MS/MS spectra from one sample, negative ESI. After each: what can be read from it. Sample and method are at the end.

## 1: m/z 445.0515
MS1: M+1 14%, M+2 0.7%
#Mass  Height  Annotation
445.045  1000
383.998  805  C9H12N3O10P2- from *P(=O)(O)OP(=O)(O)OCC1OC(n2ccc(N)nc2=O)C(O)C1O
201.969  433  C2H6NO6P2-
78.959  373  O3P- metaphosphate
272.956  290  C5H7O9P2-
322.045  260
402.047  124  C10H18N3O10P2- loss of HNCO
334.010  94
427.042  88
304.036  88  C7H16NO8P2-
158.928  84
382.811  50
96.970  37  H2O4P- dihydrogen phosphate
59.015  36
264.915  28
265.148  28
408.839  17
Which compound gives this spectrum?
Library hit: Cdp-ethanolamine; C11H20N4O11P2; [M-H]-; NCCOP(=O)(O)OP(=O)(O)OCC1OC(n2ccc(N)nc2=O)C(O)C1O. Belongs to Nucleosides, nucleotides, and analogues > Pyrimidine nucleotides. Observed at 432 s. Energy setting: 30.

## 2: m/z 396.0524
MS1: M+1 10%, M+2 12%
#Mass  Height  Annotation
128.036  1000  C5H6NO3-
114.020  423  C4H4NO3-
171.078  334  C7H11N2O3-
153.067  203  C7H9N2O2-
86.025  175  C3H4NO2-
127.085  124
215.066  116
197.048  103
148.009  96
102.001  92  C3H4NOS-
169.064  63
61.990  38
194.907  34
151.990  30
117.996  26
59.014  23
What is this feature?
Likely formula C12H19N3O8S2 ([M-H]-, ion C12H18N3O8S2-). Class: Carboxylic acids and derivatives. Observed at 424 s. Energy setting: 30.
Structure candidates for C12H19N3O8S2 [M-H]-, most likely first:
NC(CCC(=O)NC(CSSCC(NC=O)C(=O)O)C(=O)O)C(=O)O (in silico): 0.16
not listed: 0.84

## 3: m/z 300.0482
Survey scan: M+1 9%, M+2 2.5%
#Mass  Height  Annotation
78.959  1000  O3P-
96.971  66
300.051  25  C8H15NO9P- (precursor)
244.908  21
Best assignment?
Likely formula C8H16NO9P ([M-H]-, ion C8H15NO9P-). Class: Organooxygen compounds. Observed at 431 s. Energy setting: 30.
Structure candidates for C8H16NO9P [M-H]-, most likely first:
N-Acetyl-glucosamine 1-phosphate, CC(=O)NC1C(OP(=O)(O)O)OC(CO)C(O)C1O: 0.28
N-Acetyl-D-Glucosamine 6-Phosphate, CC(=O)NC1C(O)OC(COP(=O)(O)O)C(O)C1O: 0.05
not listed: 0.67

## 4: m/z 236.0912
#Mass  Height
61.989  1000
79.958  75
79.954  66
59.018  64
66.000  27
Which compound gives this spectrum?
Ion formula C12H14NO4-; adduct and structure open. Observed at 675 s. Energy setting: 30.

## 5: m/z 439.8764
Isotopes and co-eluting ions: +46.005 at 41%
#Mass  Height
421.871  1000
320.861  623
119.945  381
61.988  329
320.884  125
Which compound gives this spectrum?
No confident match or formula. Observed at 663 s. Energy setting: 30.

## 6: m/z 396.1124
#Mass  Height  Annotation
113.028  1000
59.014  310  C2H3O2-
131.031  154
73.026  115
Identity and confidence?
Likely formula C14H23NO12 ([M-H]-, ion C14H22NO12-). Observed at 400 s. Energy setting: 30.
Structure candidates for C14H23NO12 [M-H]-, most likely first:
beta-GlcpA-(1->3)-GalpNAc, CC(=O)NC1C(O)OC(CO)C(O)C1OC1OC(C(=O)O)C(O)C(O)C1O: 0.38
CC(=O)NC(C=O)C(OC1OC(C(=O)O)C(O)C(O)C1O)C(O)C(O)CO: 0.07
not listed: 0.55

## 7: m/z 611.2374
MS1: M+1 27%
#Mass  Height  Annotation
611.240  1000  C33H34F3N2O6- (precursor)
142.049  21  C4H7F3NO-
581.237  18
581.215  12
609.289  6
141.015  6
Annotation?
C33H34F3N2O6- fits the precursor and fragments; [M-H]- of C33H35F3N2O6. Structure not assigned. Observed at 397 s. Energy setting: 30.

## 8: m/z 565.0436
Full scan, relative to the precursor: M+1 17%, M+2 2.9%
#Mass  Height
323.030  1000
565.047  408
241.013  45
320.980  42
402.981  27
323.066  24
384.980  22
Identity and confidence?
Neutral formula C15H24N2O17P2 ([M-H]-); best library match Uridine diphosphate glucose, SMILES O=c1ccn(C2OC(COP(=O)(O)OP(=O)(O)OC3OC(CO)C(O)C(O)C3O)C(O)C2O)c(=O)[nH]1. Stereochemistry is not determined. (Nucleosides, nucleotides, and analogues / Pyrimidine nucleotides). Observed at 425 s. Energy setting: 30.

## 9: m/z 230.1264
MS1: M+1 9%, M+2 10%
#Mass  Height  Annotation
144.113  1000  C6H14N3O- loss of C2H2N2O2
131.084  687  C5H11N2O2- loss of C3H5N3O
73.042  437
188.104  279  C7H14N3O3- loss of CH2N2
61.990  125
58.043  124
41.016  90
What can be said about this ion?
Ion formula C8H16N5O3-; adduct and structure open. Class: Carboxylic acids and derivatives. Observed at 439 s. Energy setting: 30.

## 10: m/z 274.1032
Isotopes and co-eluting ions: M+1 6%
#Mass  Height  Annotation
145.062  1000  C5H9N2O3-
127.051  709  C5H7N2O2-
128.036  685  C5H6NO3-
194.092  134  C9H12N3O2- loss of CH4O4
109.041  99  C5H5N2O-
238.080  84
96.959  52
84.045  45  C4H6NO-
175.937  28
130.050  26
101.071  25
117.929  23
157.924  22
41.999  21
Which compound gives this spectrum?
Ion formula C10H16N3O6-; adduct and structure open. Class: Carboxylic acids and derivatives. Observed at 413 s. Energy setting: 30.

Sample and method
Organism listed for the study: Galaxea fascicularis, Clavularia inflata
MS platform: ABI Sciex 6600 TripleTOF
Preparation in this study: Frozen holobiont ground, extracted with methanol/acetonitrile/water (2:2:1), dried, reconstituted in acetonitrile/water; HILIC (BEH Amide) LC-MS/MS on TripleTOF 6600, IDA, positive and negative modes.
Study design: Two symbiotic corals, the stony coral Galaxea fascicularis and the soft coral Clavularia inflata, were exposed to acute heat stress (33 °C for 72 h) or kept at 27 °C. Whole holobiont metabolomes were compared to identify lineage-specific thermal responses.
Time: 72 h
Treatment: control (27 °C)
Method: HILIC, negative mode
Material: whole coral holobiont
Project: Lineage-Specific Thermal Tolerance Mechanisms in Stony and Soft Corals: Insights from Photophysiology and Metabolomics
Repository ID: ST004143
